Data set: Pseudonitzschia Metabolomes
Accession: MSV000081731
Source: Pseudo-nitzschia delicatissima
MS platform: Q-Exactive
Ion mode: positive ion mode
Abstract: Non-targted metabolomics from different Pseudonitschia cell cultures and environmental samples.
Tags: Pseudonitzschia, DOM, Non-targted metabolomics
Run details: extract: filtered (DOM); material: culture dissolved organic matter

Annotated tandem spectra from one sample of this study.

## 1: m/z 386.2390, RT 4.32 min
- up to 8%: 121.086 [C5H13O3+]; 235.117; 177.113 [C8H17O4+]; 333.133; 386.237 [C16H36NO9+ precursor]; 147.065
- 8 to 33%: 89.060 [C4H9O2+]; 103.039 [C4H7O3+]; 133.086 [C6H13O3+]; 253.129 [C10H21O7+]; 207.123 [C9H19O5+]; 369.213 [C16H33O9+]; 131.071 [C6H11O3+]
- over 33%: 87.044 [C4H7O2+]
Assignment: Likely formula C16H32O9 ([M+NH4]+, ion C16H36NO9+). Confidence 0.97.
Ranked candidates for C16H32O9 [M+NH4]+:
- CC(=O)OCCOCCOCCOCCOCCOCCOCCO (in silico), p=7%
- COC(=O)CCOCCOCCOCCOCCOCCOCCO, p=3%
- other, p=90%

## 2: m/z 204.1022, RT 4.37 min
- up to 8%: 141.091; 137.060; 187.097; 173.083; 158.060
- 8 to 33%: 75.044 [C3H7O2+]
- over 33%: 130.065 [C9H8N+]; 204.102 [C12H14NO2+ precursor]
Assignment: Composition C12H14NO2+; not identified further. Confidence 0.99.

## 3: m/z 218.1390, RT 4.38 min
- up to 8%: 115.075 [C6H11O2+]; 143.071 [C7H11O3+]
- 8 to 33%: 97.065 [C6H9O+]; 201.112 [C10H17O4+]; 113.096 [C7H13O+]; 95.086 [C7H11+]
- over 33%: 155.107 [C9H15O2+]
Assignment: Composition C10H20NO4+; not identified further. Confidence 1.00.

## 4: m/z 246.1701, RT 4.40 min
- 8 to 33%: 211.096; 109.065 [C7H9O+]; 120.081; 121.084; 211.134 [C12H19O3+]; 193.087; 218.137; 123.081 [C8H11O+]; 151.076 [C9H11O2+]; 193.122 [C12H17O2+]; 105.070 [C8H9+]
- over 33%: 169.086 [C9H13O3+]; 229.107; 183.102 [C10H15O3+]
Assignment: Composition C12H24NO4+; not identified further. Confidence 0.95.

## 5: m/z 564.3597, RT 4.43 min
- up to 8%: 131.070 [C6H11O3+]; 221.139 [C10H21O5+ (*CCOCCOCCOCCOCCO)]; 107.070; 447.348; 175.097 [C8H15O4+]; 283.175
- 8 to 33%: 177.112 [C8H17O4+ (*CCOCCOCCOCCO)]; 87.044 [C4H7O2+]; 547.333 [C24H51O13+]
- over 33%: 89.060 [C4H9O2+ (*CCOCCO)]; 133.086 [C6H13O3+ (*CCOCCOCCO)]
Assignment: dodecaethylene glycol, C24H50O13, [M+NH4]+, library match (level 2). SMILES OCCOCCOCCOCCOCCOCCOCCOCCOCCOCCOCCOCCO. Belongs to Organic oxygen compounds > Organooxygen compounds.

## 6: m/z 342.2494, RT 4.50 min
- up to 8%: 101.060 [C5H9O2+]; 205.144
- 8 to 33%: 147.102 [C7H15O3+]; 209.139 [C9H21O5+]; 175.133 [C9H19O3+]; 161.118 [C8H17O3+]; 191.128; 267.180 [C12H27O6+]
- over 33%: 89.060 [C4H9O2+]; 325.222 [C15H33O7+]; 117.091 [C6H13O2+]; 133.086 [C6H13O3+]; 103.076 [C5H11O2+]; 151.097 [C6H15O4+]
Assignment: Likely formula C15H32O7 ([M+NH4]+, ion C15H36NO7+). Class: Organooxygen compounds. Confidence 0.92.

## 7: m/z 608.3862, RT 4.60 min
- up to 8%: 591.361; 131.071; 107.071; 221.139 [C10H21O5+]; 175.097; 447.348
- 8 to 33%: 177.113 [C8H17O4+]; 87.044 [C4H7O2+]
- over 33%: 89.060 [C4H9O2+]; 133.086 [C6H13O3+]
Assignment: Level 3: C26H54O14 | [M+NH4]+ | HO-PEG13-OH or isomer | OCCOCCOCCOCCOCCOCCOCCOCCOCCOCCOCCOCCOCCO

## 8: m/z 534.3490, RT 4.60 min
- up to 8%: 517.320 [C23H49O12+]; 221.138; 131.070; 107.070; 175.097; 415.257; 447.346
- 8 to 33%: 177.113 [C8H17O4+]; 87.044 [C4H7O2+]; 459.280 [C20H43O11+]
- over 33%: 89.060 [C4H9O2+]; 133.086 [C6H13O3+]
Assignment: Likely formula C23H48O12 ([M+NH4]+, ion C23H52NO12+). Class: Organooxygen compounds. Confidence 0.99.
Ranked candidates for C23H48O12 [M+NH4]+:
- CC(O)COCCOCCOCCOCCOCCOCCOCCOCCOCCOCCO, p=30%
- COCCOCCOCCOCCOCCOCCOCCOCCOCCOCCOCCO, p=28%
- OCCCOCCOCCOCCOCCOCCOCCOCCOCCOCCOCCO, p=12%
- CC(CO)OCCOCCOCCOCCOCCOCCOCCOCCOCCOCCO (in silico), p=3%
- other, p=27%

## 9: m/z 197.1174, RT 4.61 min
- up to 8%: 109.101 [C8H13+]; 105.070 [C8H9+]; 109.065 [C7H9O+]
- 8 to 33%: 161.096 [C11H13O+]; 155.126; 151.112 [C10H15O+]; 137.096 [C9H13O+]; 93.070 [C7H9+]; 137.060 [C8H9O2+]
- over 33%: 179.107 [C11H15O2+]; 197.117 [C11H17O3+ precursor]; 135.117 [C10H15+]; 133.101 [C10H13+]; 107.086 [C8H11+]
Assignment: Loliolide, C11H16O3, [M+H]+, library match (level 2). SMILES CC1(C)CC(O)CC2(C)OC(=O)C=C12. (Organoheterocyclic compounds / Benzofurans)

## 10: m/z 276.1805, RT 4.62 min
- up to 8%: 166.087
- 8 to 33%: 88.076 [C4H10NO+]; 184.097; 124.076 [C7H10NO+]; 130.050 [C5H8NO3+]; 88.040 [C3H6NO2+]; 128.034 [C5H6NO3+]; 95.049 [C6H7O+]; 142.087 [C7H12NO2+]; 104.071 [C4H10NO2+]; 215.128 [C11H19O4+]
- over 33%: 216.124 [C10H18NO4+]; 106.086 [C4H12NO2+]; 198.113 [C10H16NO3+]
Assignment: Likely formula C13H25NO5 ([M+H]+, ion C13H26NO5+). Confidence 0.85.

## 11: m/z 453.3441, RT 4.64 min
- up to 8%: 182.154 [C11H20NO+]; 326.280 [C18H36N3O2+]; 139.087 [C7H11N2O+]; 128.071 [C6H10NO2+]; 228.160 [C12H22NO3+]; 83.086 [C6H11+]; 111.044 [C6H7O2+]
- 8 to 33%: 435.334 [C24H43N4O3+]; 209.165 [C12H21N2O+]; 210.149 [C12H20NO2+]; 100.112 [C6H14N+]; 336.228 [C18H30N3O3+]; 226.192 [C12H24N3O+]
- over 33%: 453.344 [C24H45N4O4+ precursor]
Assignment: Composition C24H45N4O4+; not identified further. Class: Lactams. Confidence 1.00.

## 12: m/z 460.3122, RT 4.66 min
- up to 8%: 385.244 [C17H37O9+]; 87.044 [C4H7O2+]; 283.175 [C12H27O7+]; 103.076 [C5H11O2+]; 239.149 [C10H23O6+]; 147.102; 221.139; 447.347; 107.071
- 8 to 33%: 327.202 [C14H31O8+]; 177.112 [C8H17O4+]; 443.286 [C20H43O10+]
- over 33%: 89.060 [C4H9O2+]; 133.086 [C6H13O3+]
Assignment: Likely formula C20H42O10 ([M+NH4]+, ion C20H46NO10+). Class: Organooxygen compounds. Confidence 0.98.
Ranked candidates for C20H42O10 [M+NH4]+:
- CC(O)COC(C)COCCOCCOCCOCCOCCOCCOCCO (in silico), p=9%
- CC(CO)OCC(C)OCCOCCOCCOCCOCCOCCOCCO (in silico), p=6%
- other, p=85%
